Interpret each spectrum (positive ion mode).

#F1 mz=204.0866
187.079 4
186.076 38 C8H12NO4+
168.066 9 C8H10NO3+
158.081 3
142.050 33 C6H8NO3+
140.071 26 C7H10NO2+
130.050 27 C5H8NO3+
128.072 3
122.060 5 C7H8NO+
115.059 3
114.055 87 C5H8NO2+
112.076 37 C6H10NO+
110.059 5 C6H8NO+
102.090 3
98.060 5 C5H8NO+
96.044 12 C5H6NO+
94.065 27 C6H8N+
85.048 6
84.081 5 C5H10N+
84.045 100 C4H6NO+
82.066 8 C5H8N+
68.050 17 C4H6N+
-> Ion formula C8H14NO5+; adduct and structure open. Class: Carboxylic acids and derivatives. Retention 19 s.

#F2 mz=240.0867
212.103 36
196.107 9
194.080 5 C10H12NO3+
178.096 3
167.099 3
166.097 56
150.054 11 C8H8NO2+
141.038 5
140.034 86 C6H6NO3+
132.102 4
123.067 5
123.028 4
122.024 78 C6H4NO2+
113.043 4
112.039 100 C5H6NO2+
101.059 8 C5H9O2+
94.029 48 C5H4NO+
86.097 5
83.050 4 C5H7O+
-> Ion C11H14NO5+, likely [M+H]+ of C11H13NO5; structure open. Class: Pyridines and derivatives. Retention 21 s.

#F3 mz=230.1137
230.114 98 precursor
212.103 14 C9H14N3O3+
185.109 5
184.108 100 C8H14N3O2+
166.100 7
159.077 34 C6H11N2O3+
155.080 7 C7H11N2O2+
142.085 4
141.066 24 C6H9N2O2+
139.087 32 C7H11N2O+
138.102 13 C7H12N3+
121.074 4
115.087 5 C5H11N2O+
113.070 17 C5H9N2O+
99.018 4 C3H3N2O2+
95.061 10 C5H7N2+
90.055 9 C3H8NO2+
84.080 4 C5H10N+
84.044 5 C4H6NO+
71.051 5 C4H7O+
70.066 43 C4H8N+
68.050 5 C4H6N+
-> Ion formula C9H16N3O4+; adduct and structure open. Class: Carboxylic acids and derivatives. Retention 23 s.

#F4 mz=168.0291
168.029 80 precursor
150.019 6 C7H4NO3+
140.035 100 C6H6NO3+
124.085 8
124.039 28 C6H6NO2+
123.080 31
123.028 6
122.024 87 C6H4NO2+
109.066 9
105.068 6
95.086 7
91.054 6
84.960 8
84.081 9
81.070 11
80.049 19 C5H6N+
78.033 15 C5H4N+
-> Ion C7H6NO4+, likely [M+H]+ of C7H5NO4; structure open. Class: Pyridines and derivatives. Retention 27 s.
Chance of each structure for C7H5NO4 [M+H]+: Dinicotinic acid, O=C(O)c1cncc(C(=O)O)c1 (41%) | Lutidinic acid, O=C(O)c1ccnc(C(=O)O)c1 (15%) | Cinchomeronic acid, O=C(O)c1ccncc1C(=O)O (4%) | isocinchomeronic acid, O=C(O)c1ccc(C(=O)O)nc1 (3%) | none of these (37%)

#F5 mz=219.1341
173.128 10 C8H17N2O2+
173.073 3
145.062 4
133.075 3
132.103 30 C6H14NO2+
128.110 5
126.037 4
123.081 7 C8H11O+
110.098 4
93.068 3
91.055 6 C7H7+
86.096 100 C5H12N+
84.080 4 C5H10N+
74.024 3
72.080 27 C4H10N+
69.072 7
60.046 5
-> Ion C9H19N2O4+, likely [M+H]+ of C9H18N2O4; structure open. Class: Carboxylic acids and derivatives. Retention 31 s.

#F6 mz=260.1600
243.151 12
242.151 54 C11H20N3O3+
197.128 57 C10H17N2O2+
196.145 32 C10H18N3O+
169.134 9 C9H17N2O+
152.108 6 C9H14NO+
143.120 15
141.092 6 C8H13O2+
132.103 42 C6H14NO2+
129.102 7 C6H13N2O+
129.065 27 C5H9N2O2+
121.100 7 C9H13+
109.065 12 C7H9O+
105.068 6
102.055 7 C4H8NO2+
101.073 16
91.053 6 C7H7+
87.100 9
86.097 100 C5H12N+
84.079 9
84.045 93 C4H6NO+
83.061 45 C4H7N2+
-> Ion C11H22N3O4+, likely [M+H]+ of C11H21N3O4; structure open. Class: Carboxylic acids and derivatives. Retention 34 s.
Chance of each structure for C11H21N3O4 [M+H]+: Gln-Ile, CCC(C)C(NC(=O)C(N)CCC(N)=O)C(=O)O (10%) | Gln-Leu, CC(C)CC(NC(=O)C(N)CCC(N)=O)C(=O)O (6%) | none of these (84%)

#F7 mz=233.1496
188.150 8
187.145 17 C9H19N2O2+
169.134 10 C9H17N2O+
142.123 12 C8H16NO+
133.101 6
132.102 31 C6H14NO2+
126.129 7
126.090 7
124.111 8
120.083 6
115.076 6
111.080 6
110.095 5
101.069 8
87.100 7
86.096 100 C5H12N+
84.081 15 C5H10N+
84.043 15 C4H6NO+
81.068 6
74.061 80 C3H8NO+
70.064 7
69.069 6 C5H9+
-> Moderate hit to Threonylleucine, CC(C)CC(NC(=O)C(N)C(C)O)C(=O)O; C10H20N2O4 as [M+H]+. The formula is firmer than the structure. The isomer Thr-Ile (CCC(C)C(NC(=O)C(N)C(C)O)C(=O)O) fits about as well. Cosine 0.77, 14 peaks. Retention 34 s.

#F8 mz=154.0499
154.050 100 precursor
152.035 3
140.035 3 C6H6NO3+
139.027 4
136.041 6 C7H6NO2+
126.056 11 C6H8NO2+
122.023 6 C6H4NO2+
111.061 4
111.033 3
110.060 30 C6H8NO+
109.049 7
108.044 61 C6H6NO+
95.085 5
95.012 4 C5H3O2+
92.046 3
82.065 4 C5H8N+
80.050 7 C5H6N+
78.034 7 C5H4N+
77.040 4 C6H5+
72.937 3
67.055 5 C5H7+
-> Ion C7H8NO3+, likely [M+H]+ of C7H7NO3; structure open. Class: Pyridines and derivatives. Retention 37 s.
Chance of each structure for C7H7NO3 [M+H]+: 1-Methyl-6-oxo-1,6-dihydropyridine-3-carboxylic acid, Cn1cc(C(=O)O)ccc1=O (18%) | none of these (82%)

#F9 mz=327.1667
327.167 65 precursor
309.156 19 C14H21N4O4+
256.128 30 C11H18N3O4+
239.103 25 C11H15N2O4+
238.119 29 C11H16N3O3+
230.114 14 C9H16N3O4+
212.103 6 C9H14N3O3+
196.097 19 C10H14NO3+
195.113 100 C10H15N2O2+
194.132 7
192.116 5
184.108 38 C8H14N3O2+
183.076 6 C8H11N2O3+
167.117 16 C9H15N2O+
166.097 7 C8H12N3O+
151.124 5 C9H15N2+
139.086 15 C7H11N2O+
138.104 9
125.071 8 C6H9N2O+
116.070 49 C5H10NO2+
113.071 8 C5H9N2O+
70.066 13 C4H8N+
-> Ion C14H23N4O5+, likely [M+H]+ of C14H22N4O5; structure open. Retention 41 s.
Chance of each structure for C14H22N4O5 [M+H]+: Pro-Asn-Pro, NC(=O)CC(NC(=O)C1CCCN1)C(=O)N1CCCC1C(=O)O (5%) | Asn-Pro-Pro, NC(=O)CC(N)C(=O)N1CCCC1C(=O)N1CCCC1C(=O)O (5%) | none of these (90%)

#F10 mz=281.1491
281.148 2 precursor
279.147 2
137.080 5
136.076 100 C8H10NO+
123.079 15 C8H11O+
119.049 20 C8H7O+
116.071 4 C5H10NO2+
109.066 2
91.055 18 C7H7+
84.082 4
72.081 3
-> Ion C14H21N2O4+, likely [M+H]+ of C14H20N2O4; structure open. Retention 41 s.
Chance of each structure for C14H20N2O4 [M+H]+: CCCC(N)C(=O)NC(Cc1ccc(O)cc1)C(=O)O (11%) | Tyrosyl-Valine, CC(C)C(NC(=O)C(N)Cc1ccc(O)cc1)C(=O)O (5%) | CCC(CN)C(=O)NC(Cc1ccc(O)cc1)C(=O)O (3%) | none of these (81%)

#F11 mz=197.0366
179.027 2
178.041 4
154.040 3
153.028 13
152.034 4
151.031 47 C9H8Cl+
149.016 3
145.060 5
144.057 43
143.072 13
137.015 4 C8H6Cl+
127.013 4
125.015 14 C7H6Cl+
119.073 8
118.066 5
117.065 7
116.062 100
115.054 76 C9H7+
102.047 3
91.054 3
-> Ion C10H10ClO2+, likely [M+H]+ of C10H9ClO2; structure open. Retention 102 s.

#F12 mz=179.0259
179.025 3 precursor
171.056 3
151.030 4
145.060 8
144.057 100
143.073 18
126.047 3
125.016 3
117.065 3
116.062 45
115.054 57 C9H7+
-> Ion C10H8ClO+, likely [M+H]+ of C10H7ClO; structure open. Class: Naphthalenes. Retention 103 s.
Chance of each structure for C10H7ClO [M+H]+: 4-chloronaphthalen-1-ol, Oc1ccc(Cl)c2ccccc12 (7%) | 2-Chloro-6-naphthol, Oc1ccc2cc(Cl)ccc2c1 (4%) | none of these (89%)

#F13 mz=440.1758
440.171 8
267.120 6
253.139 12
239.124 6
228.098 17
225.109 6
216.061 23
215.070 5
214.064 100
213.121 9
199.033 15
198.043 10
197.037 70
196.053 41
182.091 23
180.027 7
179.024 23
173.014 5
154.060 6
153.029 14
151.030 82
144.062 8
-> Unassigned. Retention 107 s.

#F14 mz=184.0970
138.091 35 C8H12NO+
124.076 100 C7H10NO+
123.079 25 C8H11O+
121.082 6
119.085 8
110.096 7 C7H12N+
110.061 41 C6H8NO+
109.051 6
105.069 5 C8H9+
97.970 16
97.053 11
96.081 15 C6H10N+
96.044 6 C5H6NO+
95.086 7 C7H11+
95.051 6
94.063 7
93.070 11 C7H9+
91.054 6 C7H7+
84.052 5
77.038 10 C6H5+
68.048 7
67.054 6 C5H7+
-> Ion C9H14NO3+, likely [M+H]+ of C9H13NO3; structure open. Retention 193 s.

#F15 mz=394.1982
265.153 10 C14H21N2O3+
249.125 24
237.120 6
231.114 17 C13H15N2O2+
228.106 5
221.083 6 C12H13O4+
204.104 6 C12H14NO2+
201.123 32 C9H17N2O3+
186.091 12 C12H12NO+
183.113 23 C9H15N2O2+
166.085 10 C9H12NO2+
156.101 5 C8H14NO2+
136.076 50 C8H10NO+
129.104 7 C6H13N2O+
123.080 10 C8H11O+
121.085 14
120.081 100 C8H10N+
116.071 13 C5H10NO2+
102.056 20 C4H8NO2+
86.097 12 C5H12N+
84.045 14 C4H6NO+
72.082 8 C4H10N+
-> [M+H]+ of C19H27N3O6: Glu-Val-Phe, CC(C)C(NC(=O)C(N)CCC(=O)O)C(=O)NC(Cc1ccccc1)C(=O)O, or an isomer much like it. Retention 194 s.
Chance of each structure for C19H27N3O6 [M+H]+: Glu-Val-Phe, CC(C)C(NC(=O)C(N)CCC(=O)O)C(=O)NC(Cc1ccccc1)C(=O)O (9%) | Glu-Phe-Val, CC(C)C(NC(=O)C(Cc1ccccc1)NC(=O)C(N)CCC(=O)O)C(=O)O (9%) | none of these (82%)

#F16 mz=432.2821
415.262 11
225.109 7
201.124 10
180.104 9
177.112 21 C8H17O4+
174.069 7
173.086 7
169.090 7
159.092 11
157.059 7
136.076 10
134.089 10
133.086 95 C6H13O3+
130.088 20
129.102 10
123.042 7
120.081 7
103.040 12 C4H7O3+
89.061 100 C4H9O2+
86.097 7
84.044 7
70.066 7
-> Ion formula C18H42NO10+; adduct and structure open. This ion alone may not settle the call. Retention 211 s.

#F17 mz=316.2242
314.215 7
245.188 11 C12H25N2O3+
188.067 7 C6H10N3O4+
185.130 13 C9H17N2O2+
181.099 5
173.130 4 C8H17N2O2+
158.137 6
157.135 60 C8H17N2O+
156.078 4 C6H10N3O2+
149.060 8 C9H9O2+
148.031 5
136.076 8 C8H10NO+
132.103 9 C6H14NO2+
129.104 4
123.081 7 C8H11O+
121.104 6
119.086 4 C9H11+
110.071 8 C5H8N3+
105.032 12
86.097 100 C5H12N+
83.089 4
83.050 5 C5H7O+
-> Ion C15H30N3O4+, likely [M+H]+ of C15H29N3O4; structure open. Retention 212 s.

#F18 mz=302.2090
256.190 5
180.103 23
165.098 5
161.073 10
151.030 6
144.120 11
143.119 80 C7H15N2O+
138.092 5 C8H12NO+
132.105 9
129.104 5 C6H13N2O+
125.060 4 C7H9O2+
124.074 5
123.080 8 C8H11O+
120.082 6 C8H10N+
119.086 5 C9H11+
110.072 12 C5H8N3+
109.064 7 C7H9O+
107.085 5 C8H11+
98.098 19 C6H12N+
87.099 7
86.097 100 C5H12N+
84.083 5
-> Ion C14H28N3O4+, likely [M+H]+ of C14H27N3O4; structure open. Retention 215 s.
Chance of each structure for C14H27N3O4 [M+H]+: Gly-Ile-Ile, CCC(C)C(NC(=O)C(NC(=O)CN)C(C)CC)C(=O)O (7%) | Gly-Leu-Ile, CCC(C)C(NC(=O)C(CC(C)C)NC(=O)CN)C(=O)O (4%) | Gly-Ile-Leu, CCC(C)C(NC(=O)CN)C(=O)NC(CC(C)C)C(=O)O (3%) | none of these (86%)

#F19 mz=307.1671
182.083 2
174.068 3
165.076 7
164.072 100 C9H10NO2+
152.071 8 C8H10NO2+
139.097 3
138.092 43 C8H12NO+
137.080 5
136.077 59 C8H10NO+
124.076 7 C7H10NO+
123.070 2
122.063 3
-> Ion formula C16H23N2O4+; adduct and structure open. Retention 229 s.

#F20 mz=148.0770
148.076 9 precursor
134.056 9
133.054 100
131.070 8
130.066 37 C9H8N+
120.083 13
119.075 5
117.060 7
106.037 4
105.058 7
105.034 17 C7H5O+
104.050 31 C7H6N+
103.055 19 C8H7+
91.055 6 C7H7+
77.039 11 C6H5+
-> [M+H]+ of 3-methyl-2-oxindole (C9H9NO); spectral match. CC1C(=O)Nc2ccccc21 Could also be Cc1c(O)[nH]c2ccccc12. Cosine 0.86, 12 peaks. Retention 232 s.

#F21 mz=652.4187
652.416 10 precursor
637.395 2
636.396 7
635.392 23
353.220 3
309.194 3
265.168 5
221.141 11
178.117 3
177.114 42
175.099 7
134.091 7
133.087 100 C6H13O3+
131.073 5
117.092 2
90.064 3
89.061 53 C4H9O2+
87.045 6 C4H7O2+
-> Ion formula C28H62NO15+; adduct and structure open. Class: Organooxygen compounds. Retention 238 s.

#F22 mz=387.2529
369.242 46 C24H33O3+
351.233 46 C24H31O2+
333.221 45 C24H29O+
323.238 100 C23H31O+
231.124 27
229.108 59
227.142 26 C16H19O+
223.149 23 C17H19+
199.147 32 C15H19+
197.131 25
163.112 27 C11H15O+
161.095 26 C11H13O+
159.117 26 C12H15+
157.101 23 C12H13+
145.101 29 C11H13+
133.101 27 C10H13+
123.081 49 C8H11O+
109.102 30 C8H13+
109.065 87 C7H9O+
107.085 32 C8H11+
105.070 25 C8H9+
97.064 64 C6H9O+
-> Ion C24H35O4+, likely [M+H]+ of C24H34O4; structure open. Class: Steroids and steroid derivatives. Retention 349 s.
Chance of each structure for C24H34O4 [M+H]+: 3,12-Dioxochol-4-en-24-oic Acid, CC(CCC(=O)O)C1CCC2C3CCC4=CC(=O)CCC4(C)C3CC(=O)C12C (39%) | none of these (61%)

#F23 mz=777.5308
390.273 4
389.270 14 C24H37O4+
373.268 5
372.262 25
371.259 100 C24H35O3+
355.261 2
354.251 4
353.249 16 C24H33O2+
335.239 4
327.262 3
326.257 11
325.254 39 C23H33O+
147.117 2
123.042 3
-> Ion formula C48H73O8+; adduct and structure open. Class: Steroids and steroid derivatives. Retention 372 s.

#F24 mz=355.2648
337.254 20 C24H33O+
309.258 49 C23H33+
215.181 100 C16H23+
213.164 29 C16H21+
211.148 22 C16H19+
201.164 36 C15H21+
199.149 42 C15H19+
187.148 23 C14H19+
185.132 33 C14H17+
173.133 21 C13H17+
161.133 25 C12H17+
159.116 38 C12H15+
147.117 60 C11H15+
145.102 44 C11H13+
133.101 48 C10H13+
131.086 27 C10H11+
121.102 28 C9H13+
119.086 39 C9H11+
109.102 24 C8H13+
107.086 46 C8H11+
105.071 33 C8H9+
93.071 29 C7H9+
-> Ion formula C24H35O2+; adduct and structure open. Class: Steroids and steroid derivatives. Retention 463 s.

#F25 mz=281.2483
279.124 14
161.132 18
149.131 12 C11H17+
147.118 23 C11H15+
141.127 32 C9H17O+
137.097 19 C9H13O+
135.118 13 C10H15+
133.101 23 C10H13+
123.118 42 C9H15+
123.080 45 C8H11O+
121.101 22 C9H13+
119.085 28 C9H11+
109.102 34 C8H13+
107.086 47 C8H11+
105.071 17 C8H9+
95.085 62 C7H11+
93.070 16 C7H9+
91.054 29 C7H7+
81.071 100 C6H9+
79.055 21 C6H7+
71.088 22
67.055 16 C5H7+
-> Ion formula C18H33O2+; adduct and structure open. Class: Fatty Acyls. Retention 467 s.

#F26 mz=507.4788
505.463 66
505.323 30
490.472 36
489.467 80 C33H61O2+
237.109 39
209.080 51
193.085 42
151.149 56 C11H19+
137.133 73 C10H17+
137.097 61 C9H13O+
135.117 36 C10H15+
124.087 34
123.117 61 C9H15+
123.082 44 C8H11O+
123.043 56 C7H7O2+
121.102 77 C9H13+
111.117 60 C8H15+
111.081 36 C7H11O+
109.103 100 C8H13+
97.101 39 C7H13+
97.066 32 C6H9O+
95.087 49 C7H11+
-> C33H63O3+ fits the precursor and fragments; [M+H]+ of C33H62O3. Structure not assigned. Retention 621 s.

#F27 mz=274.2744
274.275 100 precursor
272.259 2
257.267 5
256.263 25 C16H34NO+
254.251 5
230.249 4 C14H32NO+
218.872 2
208.881 2
200.868 2
191.002 5
184.985 2
172.991 3
158.960 2
146.908 2
123.081 3
121.101 2 C9H13+
109.065 3
106.086 10 C4H12NO2+
102.089 3
97.065 2 C6H9O+
88.076 8 C4H10NO+
70.066 3 C4H8N+
-> Ion formula C16H36NO2+; adduct and structure open. Retention 794 s.
Chance of each structure: Lauryldiethanolamine, CCCCCCCCCCCCN(CCO)CCO as [M+H]+ (30%) | Palmitic acid, CCCCCCCCCCCCCCCC(=O)O as [M+NH4]+ (22%) | Methyl pentadecanoate, CCCCCCCCCCCCCCC(=O)OC as [M+NH4]+ (3%) | none of these (45%)

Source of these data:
Species: Homo sapiens
MS platform: maXis
Preparation in this study: Dry fecal swabs extracted with 90% ethanol, resuspended in 50% methanol; internal standards sulfonamides; C18 reverse-phase UHPLC, Bruker maXis Impact HD, positive ESI.
Run details: extract: 90% ethanol, resuspended in 50% methanol; material: feces (swab extract); method: C18 RP-UHPLC, positive ESI, Bruker maXis Impact HD
Title: feeding study
Tags: human, fecal, swab wash test
